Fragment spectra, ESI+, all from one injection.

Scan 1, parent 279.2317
strong (>30%): 67.0546 [C5H7+] 81.0701 [C6H9+ (C12H22O2 lost)] 95.0855 [C7H11+ (C11H20O2 lost)]
medium (5-30%): 69.0702 [C5H9+] 93.0701 [C7H9+ (C11H22O2 lost)] 96.0890 107.0855 [C8H11+ (C10H20O2 lost)] 109.1012 [C8H13+ (C10H18O2 lost)] 121.1013 [C9H13+ (C9H18O2 lost)] 123.1168 [C9H15+ (C9H16O2 lost)] 137.1325 [C10H17+ (C8H14O2 lost)] 149.0232 173.1323 279.2321 [C18H31O2+ (precursor)]
What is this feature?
The ion is C18H31O2+. Class: Fatty Acyls. Confidence 1.00. Retention 413 s.

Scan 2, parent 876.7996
strong (>30%): 57.0704 [C4H9+] 67.0546 [C5H7+] 69.0702 [C5H9+] 71.0858 [C5H11+] 81.0700 [C6H9+] 83.0856 [C6H11+] 95.0855 [C7H11+] 97.1012 [C7H13+] 109.1012 [C8H13+] 121.1011 [C9H13+] 577.5187 [C37H69O4+]
medium (5-30%): 55.0547 [C4H7+] 85.1013 [C6H13+] 135.1168 [C10H15+]
Best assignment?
triacylglycerol; TG 52:2; C55H102O6; [M+NH4]+. Retention 417 s.

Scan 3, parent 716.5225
strong (>30%): 184.0733 [C5H15NO4P+]
medium (5-30%): 57.0703 [C4H9+] 67.0545 [C5H7+] 69.0702 [C5H9+] 71.0858 [C5H11+] 81.0700 [C6H9+] 83.0857 [C6H11+] 86.0965 [C5H12N+] 95.0855 [C7H11+] 109.1012 [C8H13+] 123.1166 [C9H15+] 124.9997 [C2H6O4P+] 575.5035 [C37H67O4+ (C2H8NO4P lost)]
weak (<5%): 93.0699 [C7H9+]
What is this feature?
The ion is C39H75NO8P+. Class: Glycerophospholipids. Confidence 0.99. Retention 417 s.

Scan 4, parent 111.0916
strong (>30%): 111.0917 [C6H11N2+ (precursor)]
medium (5-30%): 69.0450 [C3H5N2+ (C3H6 lost)] 70.0654 [C4H8N+ (C2H3N lost)]
weak (<5%): 56.0500 [C3H6N+ (C3H5N lost)] 68.0498 [C4H6N+ (C2H5N lost)] 71.0607 [C3H7N2+ (C3H4 lost)] 82.0651 [C5H8N+ (CH3N lost)] 83.0494 83.0605 [C4H7N2+ (C2H4 lost)] 85.0761 [C4H9N2+ (C2H2 lost)] 88.0042 93.0446 95.0603 [C5H7N2+ (CH4 lost)] 97.9163
Best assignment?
The ion is C6H11N2+. Confidence 1.00. Retention 421 s.

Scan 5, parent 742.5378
strong (>30%): 67.0546 [C5H7+] 69.0702 [C5H9+] 81.0701 [C6H9+] 83.0857 [C6H11+] 93.0699 [C7H9+] 95.0856 [C7H11+] 97.1013 [C7H13+] 109.1012 [C8H13+] 121.1012 [C9H13+] 135.1168 [C10H15+]
medium (5-30%): 55.0548 [C4H7+] 79.0544 [C6H7+] 107.0855 [C8H11+] 123.1167 [C9H15+]
Annotation?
The ion is C41H77NO8P+. Class: Glycerophospholipids. Confidence 1.00. Retention 424 s.

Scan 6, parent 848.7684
strong (>30%): 57.0704 [C4H9+] 67.0546 [C5H7+] 69.0702 [C5H9+] 71.0858 [C5H11+] 81.0700 [C6H9+] 83.0856 [C6H11+] 85.1013 [C6H13+] 95.0855 [C7H11+] 97.1012 [C7H13+] 109.1012 [C8H13+] 549.4866 [C35H65O4+]
medium (5-30%): 55.0547 [C4H7+] 121.1012 [C9H13+] 135.1168 [C10H15+]
What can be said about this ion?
The ion is C53H102NO6+. Class: Glycerolipids. Confidence 0.91. Retention 426 s.

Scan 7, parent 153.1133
strong (>30%): 111.0916 [C6H11N2+ (CH2N2 lost)] 112.0869 [C5H10N3+ (C2H3N lost)] 153.1135 [C7H13N4+ (precursor)]
medium (5-30%): 58.0656 [C3H8N+ (C4H5N3 lost)] 70.0654 [C4H8N+ (C3H5N3 lost)] 71.0607 [C3H7N2+ (C4H6N2 lost)] 85.0761 [C4H9N2+ (C3H4N2 lost)] 95.0604 [C5H7N2+ (C2H6N2 lost)] 108.0444 110.0712 [C5H8N3+ (C2H5N lost)] 112.0505 125.0709 126.0550 136.0869 [C7H10N3+ (NH3 lost)]
Identity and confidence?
The ion is C7H13N4+. Confidence 0.99. Retention 426 s.

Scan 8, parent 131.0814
strong (>30%): 72.0810 [C4H10N+ (CHNO2 lost)] 85.0761 [C4H9N2+ (CH2O2 lost)] 88.0758 [C4H10NO+ (HNCO lost)]
medium (5-30%): 57.0703 [C4H9+ (CH2N2O2 lost)] 59.0608 [C2H7N2+ (C3H4O2 lost)] 62.9294 70.0654 [C4H8N+ (CH3NO2 lost)] 74.0967 84.0809 86.0964 113.0707 [C5H9N2O+ (H2O lost)]
weak (<5%): 73.0288 [C3H5O2+ (C2H6N2 lost)] 86.0796 114.1278
Which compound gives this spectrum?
C5H11N2O2+; most likely C5H10N2O2 as [M+H]+. No structure assigned. Confidence 0.89. Retention 426 s.

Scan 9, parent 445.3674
strong (>30%): 69.0702 [C5H9+] 83.0856 [C6H11+] 165.0911 [C10H13O2+]
medium (5-30%): 57.0704 [C4H9+] 71.0857 [C5H11+] 81.0700 [C6H9+] 95.0857 [C7H11+] 97.1012 [C7H13+] 111.1170 [C8H15+] 139.0754 [C8H11O2+] 163.1116 [C11H15O+] 164.0833 [C10H12O2+•] 205.1224 [C13H17O2+] 428.3646 [C29H48O2+•]
Best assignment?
The ion is C29H49O3+. Class: Prenol lipids. Confidence 0.99. Retention 427 s.

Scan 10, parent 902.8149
strong (>30%): 67.0546 [C5H7+] 69.0702 [C5H9+] 81.0700 [C6H9+] 83.0857 [C6H11+] 93.0699 [C7H9+] 95.0855 [C7H11+] 97.1012 [C7H13+] 109.1012 [C8H13+] 121.1012 [C9H13+] 135.1167 [C10H15+]
medium (5-30%): 55.0548 [C4H7+] 57.0704 [C4H9+] 107.0856 [C8H11+] 123.1168 [C9H15+]
Best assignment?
C57H108NO6+; most likely C57H104O6 as [M+NH4]+. No structure assigned. Class: Glycerolipids. Confidence 0.96. Retention 429 s.

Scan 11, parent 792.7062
strong (>30%): 57.0704 [C4H9+] 67.0545 [C5H7+] 71.0858 [C5H11+] 81.0700 [C6H9+] 83.0857 [C6H11+] 85.1012 [C6H13+] 95.0855 [C7H11+] 109.1012 [C8H13+] 495.4408 [C31H59O4+]
medium (5-30%): 69.0702 [C5H9+] 97.1012 [C7H13+] 123.1168 [C9H15+] 493.4250 [C31H57O4+] 519.4398 [C33H59O4+]
Best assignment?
[M+NH4]+ of TG 46:2, C49H90O6 (rule-based lipid annotation). Retention 429 s.

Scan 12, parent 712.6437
strong (>30%): 57.0704 [C4H9+] 67.0546 [C5H7+] 71.0858 [C5H11+] 81.0700 [C6H9+] 85.1013 [C6H13+] 95.0855 [C7H11+] 109.1012 [C8H13+]
medium (5-30%): 69.0702 [C5H9+] 83.0856 [C6H11+] 91.8920 97.1012 [C7H13+] 439.3791 [C27H51O4+] 467.4088 [C29H55O4+] 495.4393
Annotation?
[M+NH4]+ of TG 40:0, C43H82O6 (rule-based lipid annotation). Retention 432 s.

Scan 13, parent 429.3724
strong (>30%): 165.0910 [C10H13O2+]
medium (5-30%): 57.0703 [C4H9+] 71.0858 [C5H11+] 163.1117 [C11H15O+] 164.0832 [C10H12O2+•] 166.0941 177.0910 [C11H13O2+] 191.1065 [C12H15O2+] 205.1223 [C13H17O2+] 429.3725 [C29H49O2+ (precursor)]
weak (<5%): 85.1013 [C6H13+] 149.0961 [C10H13O+] 175.1118 219.1380
Best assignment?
The ion is C29H49O2+. Class: Prenol lipids. Confidence 0.98. Retention 435 s.
Candidates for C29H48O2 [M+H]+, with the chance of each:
- Cc1c(C)c2c(c(C)c1O)CCC(C)(C=CCC(C)CCCC(C)CCCC(C)C)O2 26%
- not listed 74%

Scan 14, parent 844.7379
strong (>30%): 57.0704 [C4H9+] 67.0546 [C5H7+] 69.0702 [C5H9+] 71.0858 [C5H11+] 81.0700 [C6H9+] 83.0857 [C6H11+] 93.0699 [C7H9+] 95.0855 [C7H11+] 109.1012 [C8H13+]
medium (5-30%): 79.0544 [C6H7+] 85.1013 [C6H13+] 97.1012 [C7H13+] 123.1168 [C9H15+] 547.4724 [C35H63O4+]
Which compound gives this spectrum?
The ion is C51H99NNaO6+. Another ion of the same compound would help confirm this. Confidence 0.92. Retention 436 s.

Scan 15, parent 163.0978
strong (>30%): 54.0343 [C3H4N+ (C5H7N3 lost)] 81.0449 [C4H5N2+ (C4H6N2 lost)] 82.0527 123.0790 [C6H9N3+•] 163.0978 [C8H11N4+ (precursor)]
medium (5-30%): 83.0241 98.0713 [C4H8N3+ (C4H3N lost)] 121.0633 122.0712 [C6H8N3+ (C2H3N lost)] 124.0505 124.0824 124.0869 [C6H10N3+ (C2HN lost)] 140.0818
weak (<5%): 136.0870 [C7H10N3+ (HCN lost)]
Identity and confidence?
The ion is C8H11N4+. Confidence 1.00. Retention 437 s.

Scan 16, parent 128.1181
strong (>30%): 70.0654 [C4H8N+ (C2H6N2 lost)] 85.0761 [C4H9N2+ (C2H5N lost)] 111.0916 [C6H11N2+ (NH3 lost)]
medium (5-30%): 59.0608 [C2H7N2+ (C4H7N lost)] 60.0448 83.0605 [C4H7N2+ (C2H7N lost)] 112.0950 128.1182 [C6H14N3+ (precursor)]
weak (<5%): 58.0656 71.0688 72.0811 84.0809 86.0713 86.0795
Annotation?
The ion is C6H14N3+. Confidence 1.00. Retention 437 s.
Candidates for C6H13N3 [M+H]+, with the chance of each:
- 2-(2-methyl-4,5-dihydroimidazol-1-yl)ethanamine, CC1=NCCN1CCN 10%
- not listed 90%

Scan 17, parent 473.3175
strong (>30%): 249.0674 [C13H14O3P+] 305.1300 [C17H22O3P+ (C12H24 lost)] 361.1926 [C21H30O3P+ (C8H16 lost)] 417.2553 [C25H38O3P+ (C4H8 lost)]
medium (5-30%): 57.0703 [C4H9+] 362.1961 418.2576
weak (<5%): 91.8898 91.8923 250.0710 295.8149 306.1331 361.2161 473.3179 [C29H46O3P+ (precursor)]
Best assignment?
C29H46O3P+; most likely C29H45O3P as [M+H]+. No structure assigned. Class: Benzene and substituted derivatives. Confidence 0.93. Retention 438 s.
Candidates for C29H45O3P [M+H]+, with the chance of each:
- CC(C)(C)c1ccc(OP(C)(=O)Oc2ccc(C(C)(C)C)cc2C(C)(C)C)c(C(C)(C)C)c1 25%
- bis(2,4-ditert-butylphenyl) methyl phosphite, COP(Oc1ccc(C(C)(C)C)cc1C(C)(C)C)Oc1ccc(C(C)(C)C)cc1C(C)(C)C 14%
- Cc1cc(C(C)(C)C)c(OP(O)Oc2ccc(C(C)(C)C)cc2C(C)(C)C)c(C(C)(C)C)c1 11%
- not listed 50%

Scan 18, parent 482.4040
strong (>30%): 89.0598 133.0860 283.1753 [C12H27O7+ (C13H29N lost)]
medium (5-30%): 70.9413 71.0856 [C5H11+] 98.9831 158.8355 222.1122 228.0576 231.8370 240.1227 307.7870 314.3511
Identity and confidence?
C25H56NO7+; most likely C25H52O7 as [M+NH4]+. No structure assigned. Class: Organooxygen compounds. Confidence 0.95. Retention 440 s.
Candidates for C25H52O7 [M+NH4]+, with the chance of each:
- CCCCCCCCCCCCCOCCOCCOCCOCCOCCOCCO 30%
- CCCCCCCCCCCC(C)OCCOCCOCCOCCOCCOCCO (in silico) 4%
- CC(C)CCCCCCCCCCOCCOCCOCCOCCOCCOCCO 3%
- not listed 63%

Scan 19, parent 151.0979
strong (>30%): 69.0451 [C3H5N2+ (C4H6N2 lost)] 110.0713 [C5H8N3+ (C2H3N lost)] 111.0791 112.0505 151.0980 [C7H11N4+ (precursor)]
medium (5-30%): 70.0403 83.0605 [C4H7N2+ (C3H4N2 lost)] 109.0760 [C6H9N2+ (CH2N2 lost)] 111.0665 [C4H7N4+ (C3H4 lost)] 111.0919 [C6H11N2+ (CN2 lost)] 112.0868 [C5H10N3+ (C2HN lost)] 122.0714 [C6H8N3+ (CH3N lost)] 124.0870 [C6H10N3+ (HCN lost)] 134.0713 [C7H8N3+ (NH3 lost)]
Annotation?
The ion is C7H11N4+. Confidence 0.99. Retention 441 s.

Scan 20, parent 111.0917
strong (>30%): 111.0917 [C6H11N2+ (precursor)]
medium (5-30%): 58.0530 68.0498 [C4H6N+ (C2H5N lost)] 69.0451 [C3H5N2+ (C3H6 lost)] 70.0403 70.0655 [C4H8N+ (C2H3N lost)] 71.0607 [C3H7N2+ (C3H4 lost)] 95.0604 [C5H7N2+ (CH4 lost)]
weak (<5%): 54.0344 [C3H4N+ (C3H7N lost)] 56.0500 [C3H6N+ (C3H5N lost)] 81.0449 [C4H5N2+ (C2H6 lost)] 83.0605 [C4H7N2+ (C2H4 lost)] 85.0761 [C4H9N2+ (C2H2 lost)] 88.0043
What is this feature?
The ion is C6H11N2+. Confidence 1.00. Retention 444 s.

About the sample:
Source: Homo sapiens
Instrument: Q Exactive
Material: human milk
Tags: Human milk, Breastmilk
MassIVE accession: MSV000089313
